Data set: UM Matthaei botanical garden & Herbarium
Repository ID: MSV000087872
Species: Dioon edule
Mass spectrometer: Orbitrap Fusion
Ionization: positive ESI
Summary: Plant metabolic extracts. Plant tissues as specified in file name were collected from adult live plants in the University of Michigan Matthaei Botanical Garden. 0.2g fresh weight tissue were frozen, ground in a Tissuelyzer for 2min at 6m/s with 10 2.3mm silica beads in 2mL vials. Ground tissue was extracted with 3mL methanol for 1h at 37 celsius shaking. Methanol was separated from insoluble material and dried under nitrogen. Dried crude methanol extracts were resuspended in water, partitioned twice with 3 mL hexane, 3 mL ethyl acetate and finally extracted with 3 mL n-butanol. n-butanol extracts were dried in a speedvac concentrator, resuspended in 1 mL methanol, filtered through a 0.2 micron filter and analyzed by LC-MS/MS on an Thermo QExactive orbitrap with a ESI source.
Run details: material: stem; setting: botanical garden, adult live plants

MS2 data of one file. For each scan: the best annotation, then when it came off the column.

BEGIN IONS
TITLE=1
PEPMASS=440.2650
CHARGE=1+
130.0499 999 C5H8NO3+
84.0449 288 C4H6NO+
275.2003 261 C18H27O2+
440.2647 179 C23H38NO7+ precursor
148.0602 99 C5H10NO4+
293.2107 92 C18H29O3+
102.0552 70 C4H8NO2+
81.0704 61 C6H9+
147.1170 58 C11H15+
394.2587 45 C22H36NO5+
133.1012 37
119.0856 36
109.0651 32
257.1897 31
107.0859 29
95.0859 26
145.1013 26
105.0702 25
END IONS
Ion formula C23H38NO7+; adduct and structure open. Class: Carboxylic acids and derivatives. Retention 6.1 min.

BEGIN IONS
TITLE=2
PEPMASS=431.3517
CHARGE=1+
167.0701 999 C9H11O3+
431.3517 450 C28H47O3+ precursor
207.1015 177 C12H15O3+
151.0753 155 C9H11O2+
57.0706 153 C4H9+
71.0861 150 C5H11+
193.0858 128 C11H13O3+
221.1169 104 C13H17O3+
85.1016 93 C6H13+
179.0703 74 C10H11O3+
203.1067 71 C13H15O2+
165.0909 71 C10H13O2+
217.1222 63 C14H17O2+
413.3407 61 C28H45O2+
165.0549 59 C9H9O3+
95.0860 58 C7H11+
181.0856 57 C10H13O3+
83.0860 56 C6H11+
END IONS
Ion formula C28H47O3+; adduct and structure open. Class: Prenol lipids. Retention 8.3 min.

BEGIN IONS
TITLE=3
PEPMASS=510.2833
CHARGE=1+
369.2633 999 C21H37O5+
277.2158 304 C18H29O2+
351.2530 163 C21H35O4+
99.0807 89 C6H11O+
295.2265 82 C18H31O3+
165.1271 72 C11H17O+
83.0860 60 C6H11+
111.0803 55 C7H11O+
147.1171 53 C11H15+
71.0863 49 C5H11+
149.1325 43 C11H17+
259.2054 37
81.0704 36
121.1013 34
179.1439 30
113.0962 28
338.2691 27
151.1120 27
END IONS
C23H45NO9P+ fits the precursor and fragments; [M+H]+ of C23H44NO9P. Structure not assigned. Retention 6.2 min.

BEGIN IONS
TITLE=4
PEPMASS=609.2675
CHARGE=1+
349.2370 999 C21H33O4+
275.2003 678 C18H27O2+
109.0651 329 C7H9O+
81.0703 185 C6H9+
83.0863 135 C6H11+
133.1015 123 C10H13+
247.2057 98 C17H27O+
147.1172 96 C11H15+
149.1332 82 C11H17+
119.0858 79 C9H11+
107.0861 71 C8H11+
293.2098 69
121.1017 63 C9H13+
105.0704 63 C8H9+
165.1285 61
257.1899 55 C18H25O+
173.1335 54 C13H17+
275.2272 53
END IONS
Likely formula C27H45O13P ([M+H]+, ion C27H46O13P+). Retention 6.3 min.

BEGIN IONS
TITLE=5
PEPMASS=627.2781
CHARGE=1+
367.2477 999 C21H35O5+
275.2002 394 C18H27O2+
349.2369 390 C21H33O4+
293.2112 134 C18H29O3+
147.1167 131 C11H15+
81.0704 105 C6H9+
257.1897 93 C18H25O+
105.0702 92 C8H9+
165.1277 91 C11H17O+
109.0651 83 C7H9O+
149.1325 82 C11H17+
95.0858 82 C7H11+
69.0707 78 C5H9+
119.0855 75 C9H11+
133.1010 68 C10H13+
83.0859 65 C6H11+
177.1274 56 C12H17O+
247.2067 46 C17H27O+
END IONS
Ion formula C27H48O14P+; adduct and structure open. This ion alone may not settle the call. Retention 6.3 min.
